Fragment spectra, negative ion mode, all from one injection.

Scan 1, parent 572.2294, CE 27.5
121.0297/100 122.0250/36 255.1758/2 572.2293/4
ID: Ion C33H34NO8-, likely [M-H]- of C33H35NO8; structure open. (p = 0.99).
Peaks:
  572.2293: C33H34NO8- precursor
  122.0250: C6H4NO2-
  121.0297: C7H5O2-

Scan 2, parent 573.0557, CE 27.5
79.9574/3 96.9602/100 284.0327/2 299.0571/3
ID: Level 4: C22H22O16S | [M-H]-.
Peaks:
  96.9602: HO4S-

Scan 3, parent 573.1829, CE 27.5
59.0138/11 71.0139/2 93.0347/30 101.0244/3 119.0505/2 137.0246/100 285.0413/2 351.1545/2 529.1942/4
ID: Ion formula C25H33O15-; adduct and structure open. (p = 0.98).
Peaks:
  529.1942: C24H33O13- (CO2 lost)
  137.0246: C7H5O3-
  93.0347: C6H5O-
  59.0138: C2H3O2-

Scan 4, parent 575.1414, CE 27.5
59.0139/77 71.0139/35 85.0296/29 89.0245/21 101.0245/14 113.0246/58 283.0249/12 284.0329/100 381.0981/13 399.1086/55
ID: Ion C27H27O14-, likely [M-H]- of C27H28O14; structure open. (p = 0.91).
Peaks:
  399.1086: C21H19O8-
  381.0981: C21H17O7-
  284.0329: C15H8O6-•
  113.0246: C5H5O3-
  101.0245: C4H5O3-
  89.0245: C3H5O3-
  85.0296: C4H5O2-
  71.0139: C3H3O2-
  59.0139: C2H3O2-

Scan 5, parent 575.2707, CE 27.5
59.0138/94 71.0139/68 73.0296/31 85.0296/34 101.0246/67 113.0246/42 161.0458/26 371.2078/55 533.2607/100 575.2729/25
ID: Ion formula C27H43O13-; adduct and structure open. (p = 1.00).
Peaks:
  575.2729: C27H43O13- precursor
  533.2607: C25H41O12- (C2H2O lost)
  371.2078: C19H31O7-
  161.0458: C6H9O5-
  113.0246: C5H5O3-
  101.0246: C4H5O3-
  85.0296: C4H5O2-
  73.0296: C3H5O2-
  71.0139: C3H3O2-
  59.0138: C2H3O2-

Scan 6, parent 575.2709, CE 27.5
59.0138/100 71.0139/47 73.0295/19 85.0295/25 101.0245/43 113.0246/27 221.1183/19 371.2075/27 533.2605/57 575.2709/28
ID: Ion formula C27H43O13-; adduct and structure open. (p = 1.00).
Peaks:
  575.2709: C27H43O13- precursor
  533.2605: C25H41O12- (C2H2O lost)
  371.2075: C19H31O7-
  221.1183: C13H17O3-
  113.0246: C5H5O3-
  101.0245: C4H5O3-
  85.0295: C4H5O2-
  73.0295: C3H5O2-
  71.0139: C3H3O2-
  59.0138: C2H3O2-

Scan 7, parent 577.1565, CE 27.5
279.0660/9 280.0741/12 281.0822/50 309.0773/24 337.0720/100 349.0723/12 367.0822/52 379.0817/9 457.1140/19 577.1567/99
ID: [M-H]- of 5,7-dihydroxy-2-phenyl-6,8-bis[3,4,5-trihydroxy-6-(hydroxymethyl)oxan-2-yl]chromen-4-one (C27H30O14); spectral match. O=c1cc(-c2ccccc2)oc2c(C3OC(CO)C(O)C(O)C3O)c(O)c(C3OC(CO)C(O)C(O)C3O)c(O)c12. Compound class: Phenylpropanoids and polyketides / Flavonoids.
Peaks:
  577.1567: C27H29O14- precursor
  457.1140: C23H21O10-
  379.0817: C21H15O7-
  367.0822: C20H15O7-
  349.0723: C20H13O6-
  337.0720: C19H13O6-
  309.0773: C18H13O5-
  281.0822: C17H13O4-
  280.0741: C17H12O4-•
  279.0660: C17H11O4-

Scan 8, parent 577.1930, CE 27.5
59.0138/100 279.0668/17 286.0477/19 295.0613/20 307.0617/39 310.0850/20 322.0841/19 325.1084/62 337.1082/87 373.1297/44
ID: Ion C28H33O13-, likely [M+CH3COO]- of C26H30O11; structure open. (p = 0.83).
Peaks:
  373.1297: C20H21O7-
  337.1082: C20H17O5-
  325.1084: C19H17O5-
  322.0841: C19H14O5-•
  310.0850: C18H14O5-•
  307.0617: C18H11O5-
  295.0613: C17H11O5-
  286.0477: C15H10O6-•
  279.0668: C17H11O4-
  59.0138: C2H3O2-
Structure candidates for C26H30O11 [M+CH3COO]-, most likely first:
  COc1cc(C2Oc3c(OC)cc(C=CC=O)cc3C2COC2OC(CO)C(O)C(O)C2O)ccc1O 0.11
  none of these 0.89

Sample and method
Source given for the study: Scutellaria barbata
Instrument: Q Exactive
Data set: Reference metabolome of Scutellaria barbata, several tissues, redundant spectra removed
